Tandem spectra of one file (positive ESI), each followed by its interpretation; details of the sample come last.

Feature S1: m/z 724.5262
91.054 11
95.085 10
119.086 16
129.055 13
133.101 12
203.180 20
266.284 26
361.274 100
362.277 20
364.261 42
Composition C41H75NO7P+; not identified further. Class: Glycerophospholipids. Estimated probability 1.00. tR 1195 s.
Peaks:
- 364.261 = C18H39NO4P+
- 361.274 = C23H37O3+
- 266.284 = C18H36N+
- 203.180 = C15H23+
- 133.101 = C10H13+
- 129.055 = C6H9O3+
- 119.086 = C9H11+
- 95.085 = C7H11+
- 91.054 = C7H7+

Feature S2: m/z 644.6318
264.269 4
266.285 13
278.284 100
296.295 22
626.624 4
Composition C43H82NO2+; not identified further. Class: Sphingolipids. Estimated probability 1.00. tR 1471 s.
Peaks:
- 296.295 = C19H38NO+
- 278.284 = C19H36N+
- 266.285 = C18H36N+

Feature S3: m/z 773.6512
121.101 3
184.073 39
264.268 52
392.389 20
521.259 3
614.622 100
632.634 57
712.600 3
Composition C44H90N2O6P+; not identified further. Class: Organic phosphoric acids and derivatives. Estimated probability 1.00. tR 1450 s.
Peaks:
- 632.634 = C42H82NO2+
- 614.622 = C42H80NO+
- 392.389 = C26H50NO+
- 264.268 = C18H34N+
- 184.073 = C5H15NO4P+

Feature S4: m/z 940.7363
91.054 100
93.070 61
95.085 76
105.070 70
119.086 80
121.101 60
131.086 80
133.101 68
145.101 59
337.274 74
Level 3: TG 58:12 | C61H94O6 | [M+NH4]+. tR 1530 s.
Peaks:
- 337.274 = C21H37O3+
- 145.101 = C11H13+
- 133.101 = C10H13+
- 131.086 = C10H11+
- 121.101 = C9H13+
- 119.086 = C9H11+
- 105.070 = C8H9+
- 95.085 = C7H11+
- 93.070 = C7H9+
- 91.054 = C7H7+

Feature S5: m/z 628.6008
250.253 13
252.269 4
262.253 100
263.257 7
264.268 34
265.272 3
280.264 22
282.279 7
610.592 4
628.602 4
[M+H-H2O]+ of Cer 42:3;O2, C42H79NO3 (rule-based lipid annotation). Only the total of carbons and double bonds is known. tR 1407 s.
Peaks:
- 628.602 = precursor
- 282.279 = C18H36NO+
- 280.264 = C18H34NO+
- 264.268 = C18H34N+
- 262.253 = C18H32N+
- 252.269 = C17H34N+
- 250.253 = C17H32N+

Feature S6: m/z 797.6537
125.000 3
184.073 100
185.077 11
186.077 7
Composition C46H90N2O6P+; not identified further. Class: Sphingolipids. Estimated probability 0.98. tR 1275 s.
Peaks:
- 184.073 = C5H15NO4P+

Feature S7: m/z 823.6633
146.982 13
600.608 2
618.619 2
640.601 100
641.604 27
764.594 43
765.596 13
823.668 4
C46H93N2NaO6P+; most likely C46H93N2O6P as [M+Na]+. No structure assigned. Class: Sphingolipids. Estimated probability 0.90. tR 1419 s.
Peaks:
- 823.668 = precursor
- 764.594 = C43H84NNaO6P+ (C3H9N lost)
- 146.982 = C2H5NaO4P+

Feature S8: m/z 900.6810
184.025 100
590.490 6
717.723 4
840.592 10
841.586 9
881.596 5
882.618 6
Not annotated. tR 1355 s.

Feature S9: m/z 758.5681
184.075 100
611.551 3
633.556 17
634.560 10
C42H81NO8P+; most likely C42H80NO8P as [M+H]+. No structure assigned. Class: Glycerophospholipids. Estimated probability 1.00. tR 1186 s.
Peaks:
- 633.556 = C37H78O5P+
- 184.075 = C12H10NO+

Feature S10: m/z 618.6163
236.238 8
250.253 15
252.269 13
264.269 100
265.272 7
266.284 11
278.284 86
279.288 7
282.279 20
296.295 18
ceramide; Cer 41:1;O2; C41H81NO3; [M+H-H2O]+. Only the total of carbons and double bonds is known. tR 1475 s.
Peaks:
- 296.295 = C19H38NO+
- 282.279 = C18H36NO+
- 278.284 = C19H36N+
- 266.284 = C18H36N+
- 264.269 = C18H34N+
- 252.269 = C17H34N+
- 250.253 = C17H32N+
- 236.238 = C16H30N+

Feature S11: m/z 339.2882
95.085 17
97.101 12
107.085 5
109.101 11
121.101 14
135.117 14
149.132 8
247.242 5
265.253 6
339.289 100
Composition C21H39O3+; not identified further. Estimated probability 1.00. tR 1340 s.
Peaks:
- 339.289 = precursor
- 265.253 = C18H33O+ (C3H6O2 lost)
- 247.242 = C18H31+ (C3H8O3 lost)
- 149.132 = C11H17+
- 135.117 = C10H15+
- 121.101 = C9H13+
- 109.101 = C8H13+
- 107.085 = C8H11+
- 97.101 = C7H13+
- 95.085 = C7H11+

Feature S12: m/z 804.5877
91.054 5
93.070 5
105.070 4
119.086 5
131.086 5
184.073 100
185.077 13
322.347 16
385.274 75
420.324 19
Composition C47H83NO7P+; not identified further. Class: Glycerophospholipids. Estimated probability 1.00. tR 1354 s.
Peaks:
- 385.274 = C25H37O3+
- 322.347 = C22H44N+
- 184.073 = C5H15NO4P+
- 131.086 = C10H11+
- 119.086 = C9H11+
- 93.070 = C7H9+
- 91.054 = C7H7+

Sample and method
Species: Homo sapiens
Extract: modified Folch chloroform/methanol
Material: plasma
Method: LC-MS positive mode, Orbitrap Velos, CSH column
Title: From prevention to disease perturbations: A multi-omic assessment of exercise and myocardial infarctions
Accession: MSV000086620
